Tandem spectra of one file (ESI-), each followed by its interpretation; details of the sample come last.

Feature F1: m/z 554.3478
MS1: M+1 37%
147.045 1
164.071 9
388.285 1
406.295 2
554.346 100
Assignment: The ion is C33H48NO6-. Elutes at 5.0 min. Energy setting: 30.
Annotated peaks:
  147.045 = C9H7O2-
  164.071 = C9H10NO2-
  388.285 = C24H38NO3-
  406.295 = C24H40NO4-
  554.346 = C33H48NO6- precursor

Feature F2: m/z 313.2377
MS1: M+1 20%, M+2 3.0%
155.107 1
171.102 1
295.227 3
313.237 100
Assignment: C18H33O4-; most likely C18H34O4 as [M-H]-. No structure assigned. Elutes at 5.1 min. Energy setting: 30.
Annotated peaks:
  155.107 = C9H15O2-
  171.102 = C9H15O3-
  295.227 = C18H31O3- loss of H2O
  313.237 = C18H33O4- precursor
Ranked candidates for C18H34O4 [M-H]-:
  18-hydroxy-(9,10)-epoxy-octadecanoate, O=C(O)CCCCCCCC1OC1CCCCCCCCO (11%)
  not listed (89%)

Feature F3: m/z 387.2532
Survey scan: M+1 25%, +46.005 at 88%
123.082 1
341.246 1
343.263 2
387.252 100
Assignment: The ion is C24H35O4-. Elutes at 5.1 min. Energy setting: 30.
Annotated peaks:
  123.082 = C8H11O-
  343.263 = C23H35O2- loss of CO2
  387.252 = C24H35O4- precursor

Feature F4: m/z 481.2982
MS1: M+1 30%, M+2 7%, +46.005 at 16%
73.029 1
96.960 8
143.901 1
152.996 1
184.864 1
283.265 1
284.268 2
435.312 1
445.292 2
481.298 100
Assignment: C27H45O5S-; most likely C27H46O5S as [M-H]-. No structure assigned. Elutes at 5.2 min. Energy setting: 30.
Annotated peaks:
  73.029 = C3H5O2-
  96.960 = HO4S-
  435.312 = C26H43O5- loss of CH2S
  481.298 = C27H45O5S- precursor
Ranked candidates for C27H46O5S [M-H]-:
  larsucosterol, CC(CCCC(C)(C)O)C1CCC2C3CC=C4CC(OS(=O)(=O)O)CCC4(C)C3CCC12C (22%)
  hydroxycholesterol 24-sulfate, CC(C)C(CCC(C)C1CCC2C3CC=C4CC(O)CCC4(C)C3CCC12C)OS(=O)(=O)O (12%)
  CC(C)CCCC(C)C1CCC2C3CC4OC45CC(OS(=O)(=O)O)CCC5(C)C3CCC12C (10%)
  CC(C)CCCC(C)C1CCC2C3C(O)C=C4CC(OS(=O)(=O)O)CCC4(C)C3CCC12C (9%)
  not listed (47%)

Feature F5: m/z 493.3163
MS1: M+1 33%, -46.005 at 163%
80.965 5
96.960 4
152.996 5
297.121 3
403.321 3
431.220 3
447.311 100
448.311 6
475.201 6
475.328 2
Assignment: The ion is C28H45O7-. Likely class: Steroids and steroid derivatives. Elutes at 5.1 min. Energy setting: 30.
Annotated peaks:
  447.311 = C27H43O5- loss of CH2O2

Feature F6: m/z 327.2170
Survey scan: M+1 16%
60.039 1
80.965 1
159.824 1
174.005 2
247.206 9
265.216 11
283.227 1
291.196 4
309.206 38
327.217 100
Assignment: C18H31O5-; most likely C18H32O5 as [M-H]-. No structure assigned. Elutes at 5.0 min. Energy setting: 30.
Annotated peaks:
  247.206 = C17H27O- loss of CH4O4
  265.216 = C17H29O2- loss of CH2O3
  291.196 = C18H27O3- loss of 2 H2O
  309.206 = C18H29O4- loss of H2O
  327.217 = C18H31O5- precursor

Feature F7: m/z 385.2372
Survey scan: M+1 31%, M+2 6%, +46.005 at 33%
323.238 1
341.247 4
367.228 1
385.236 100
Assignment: C24H33O4-; most likely C24H34O4 as [M-H]-. No structure assigned. Elutes at 5.0 min. Energy setting: 30.
Annotated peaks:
  323.238 = C23H31O- loss of CH2O3
  341.247 = C23H33O2- loss of CO2
  367.228 = C24H31O3- loss of H2O
  385.236 = C24H33O4- precursor
Ranked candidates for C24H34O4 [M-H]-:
  12alpha-hydroxy-3-oxochola-4,6-dien-24-oate, CC(CCC(=O)O)C1CCC2C3C=CC4=CC(=O)CCC4(C)C3CC(O)C12C (11%)
  not listed (89%)

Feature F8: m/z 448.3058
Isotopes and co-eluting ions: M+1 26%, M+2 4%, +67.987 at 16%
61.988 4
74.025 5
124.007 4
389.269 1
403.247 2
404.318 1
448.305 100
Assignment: The ion is C26H42NO5-. Elutes at 5.0 min. Energy setting: 30.
Annotated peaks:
  74.025 = C2H4NO2-
  389.269 = C24H37O4- loss of C2H5NO
  403.247 = C24H35O5- loss of C2H7N
  448.305 = C26H42NO5- precursor

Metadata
Species: Mus musculus
Instrument: Thermo Orbitrap Exploris 120
Dose: 12 mg/kg
Extract: 80% methanol-water
Strain: C57BL/6J
Time: 8 weeks
Material: ileal contents
Treatment: sodium fluoride (gavage)
Study: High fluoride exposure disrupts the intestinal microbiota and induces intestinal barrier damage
